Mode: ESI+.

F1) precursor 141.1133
- 58.0662:6 (C3H8N+)
- 58.9424:1
- 71.0613:5 (C3H7N2+)
- 74.0974:2
- 85.0770:26 (C4H9N2+)
- 95.0864:3
- 98.0719:15 (C4H8N3+)
- 98.0975:1
- 98.9764:3
- 112.0876:48 (C5H10N3+)
- 113.0911:2
- 116.9866:7
- 119.0195:2
- 123.0559:2
- 134.9971:6
- 141.1140:100 (precursor)
Best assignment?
[M+H]+ of Methenamine (C6H12N4); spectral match. C1N2CN3CN1CN(C2)C3. Compound class: Triazinanes. Elutes at 41.0 min.

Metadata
Instrument: Q Exactive
Preparation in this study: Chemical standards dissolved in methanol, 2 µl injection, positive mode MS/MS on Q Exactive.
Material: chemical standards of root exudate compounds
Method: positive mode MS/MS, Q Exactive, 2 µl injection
Extract: methanol
Run type: standard
Title: Library of exudate compounds
